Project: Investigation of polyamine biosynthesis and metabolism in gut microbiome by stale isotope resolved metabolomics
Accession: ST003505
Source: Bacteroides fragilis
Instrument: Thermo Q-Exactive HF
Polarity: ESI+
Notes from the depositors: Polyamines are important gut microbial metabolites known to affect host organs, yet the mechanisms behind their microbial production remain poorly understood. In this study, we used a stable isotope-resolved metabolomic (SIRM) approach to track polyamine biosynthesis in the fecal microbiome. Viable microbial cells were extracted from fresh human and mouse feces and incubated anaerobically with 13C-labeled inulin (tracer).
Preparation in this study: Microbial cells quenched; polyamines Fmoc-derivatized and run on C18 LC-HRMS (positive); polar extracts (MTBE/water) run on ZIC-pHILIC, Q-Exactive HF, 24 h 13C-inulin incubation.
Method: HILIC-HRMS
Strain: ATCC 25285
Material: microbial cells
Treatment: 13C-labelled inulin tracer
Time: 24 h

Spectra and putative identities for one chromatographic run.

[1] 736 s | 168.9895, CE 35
strong (>30%): 122.9844 [C2H4O4P+] 150.9791 [C3H4O5P+]
medium (5-30%): 72.0814 98.9845 [H4O4P+] 140.9948 [C2H6O5P+] 150.0549 151.0865 152.0707 168.9898 [precursor]
weak (<5%): 72.0199 73.0854 76.0085 124.0870 140.0343
Interpretation: C3H6O6P+; most likely C3H5O6P as [M+H]+. No structure assigned. Estimated probability 0.95.
Structure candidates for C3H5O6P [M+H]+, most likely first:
  Phosphoenolpyruvate, C=C(OP(=O)(O)O)C(=O)O 0.30
  O=CC(C=O)OP(=O)(O)O (in silico) 0.06
  O=C(CO)C(=O)P(=O)(O)O (in silico) 0.04
  Phosphonopyruvate, O=C(O)C(=O)CP(=O)(O)O 0.04
  not listed 0.56

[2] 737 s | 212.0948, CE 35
strong (>30%): 212.0950 [precursor]
medium (5-30%): 90.0918 [C4H12NO+] 123.0112 [C3H7O3S+]
weak (<5%): 53.0240 72.0814 [C4H10N+] 168.0689 [C5H14NO3S+] 195.1129
Interpretation: Composition C7H18NO4S+; not identified further. Class: Organic sulfonic acids and derivatives. Estimated probability 1.00.

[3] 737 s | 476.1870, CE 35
strong (>30%): 138.0549 [C7H8NO2+] 148.0604 [C5H10NO4+]
medium (5-30%): 70.0658 98.0606 [C5H8NO+] 102.0554 [C4H8NO2+] 116.0710 [C5H10NO2+] 126.0551 [C6H8NO2+] 130.0501 [C5H8NO3+] 144.0654 [C6H10NO3+] 168.0656 [C8H10NO3+] 186.0762 [C8H12NO4+] 301.1390
weak (<5%): 67.0674 67.0998 84.0450 84.0813 [C5H10N+] 94.9744 96.0450 129.1023 [C6H13N2O+] 206.9913 304.8742 365.6750
Interpretation: C19H29N3O11, [M+H]+: (anNAM)-Ae or an isomer (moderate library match). OC(=O)CCC(NC(=O)C(C)NC(=O)C(C)OC1C(O)C2COC(O2)C1NC(C)=O)C(=O)O

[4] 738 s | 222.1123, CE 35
strong (>30%): 119.0492 [C8H7O+] 163.0390 [C9H7O3+] 178.1227 [C11H16NO+] 222.1125 [precursor]
medium (5-30%): 50.0637 58.0658 [C3H8N+] 59.9727 70.0658 [C4H8N+] 84.0814 [C5H10N+] 87.0445 [C4H7O2+] 91.0547 [C7H7+] 95.8887 105.9054 134.0269 135.0442 [C8H7O2+] 149.0234 [C8H5O3+]
Interpretation: Composition C12H16NO3+; not identified further. Estimated probability 1.00.
Structure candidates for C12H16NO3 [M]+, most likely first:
  C[N+](C)(C)CC(=O)c1ccc(C(=O)O)cc1 (in silico) 0.09
  C[N+](C)(C)C(C(=O)O)C(=O)c1ccccc1 (in silico) 0.07
  not listed 0.84

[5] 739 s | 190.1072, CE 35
strong (>30%): 98.0604 [C5H8NO+] 116.0708 [C5H10NO2+] 190.1072 [precursor]
weak (<5%): 64.9012 64.9402 64.9646 70.0658 84.0812 117.0739 120.9041 127.0753 128.0704 130.0653
Interpretation: Composition C8H16NO4+; not identified further. Class: Carboxylic acids and derivatives. Estimated probability 1.00.

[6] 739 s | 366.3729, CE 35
strong (>30%): 57.0706 [C4H9+] 60.0806 [C3H10N+] 69.0705 [C5H9+] 70.0657 [C4H8N+] 71.0863 [C5H11+] 81.0703 [C6H9+] 83.0861 [C6H11+] 84.0813 [C5H10N+] 85.1019 [C6H13+] 93.0703 [C7H9+] 95.0858 [C7H11+] 97.1015 [C7H13+] 109.1014 [C8H13+] 114.0915 [C6H12NO+] 121.1015 [C9H13+] 129.1022 135.1172 [C10H15+] 149.1324 [C11H17+] 329.1915 331.3353 349.3455 366.3727 [precursor]
Interpretation: Composition C24H48NO+; not identified further. Estimated probability 0.98.

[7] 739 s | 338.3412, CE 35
strong (>30%): 57.0706 [C4H9+] 69.0705 [C5H9+] 71.0862 [C5H11+] 81.0704 [C6H9+] 83.0860 [C6H11+] 95.0860 [C7H11+] 97.1016 [C7H13+] 100.0760 [C5H10NO+] 109.1014 [C8H13+] 111.1171 [C8H15+] 114.0916 [C6H12NO+] 121.1013 [C9H13+] 135.1168 [C10H15+] 149.1325 [C11H17+] 303.3044 [C22H39+] 321.3149 [C22H41O+] 338.3413 [precursor]
medium (5-30%): 55.0550 [C4H7+] 97.0652 [C6H9O+] 107.0858 [C8H11+] 111.0807 [C7H11O+] 123.1170 [C9H15+]
Interpretation: Composition C22H44NO+; not identified further. Estimated probability 1.00.

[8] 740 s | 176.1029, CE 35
strong (>30%): 70.0659 [C4H8N+] 113.0711 [C5H9N2O+] 159.0766 [C6H11N2O3+]
medium (5-30%): 62.0111 83.9034 86.9252 115.0869 [C5H11N2O+] 116.0709 [C5H10NO2+ from *CCCC(N)C(=O)O] 139.0024 140.0057 149.0233
Interpretation: [M+H]+, C6H13N3O3, NC(=O)NCCCC(N)C(=O)O, Citrulline [level 2]
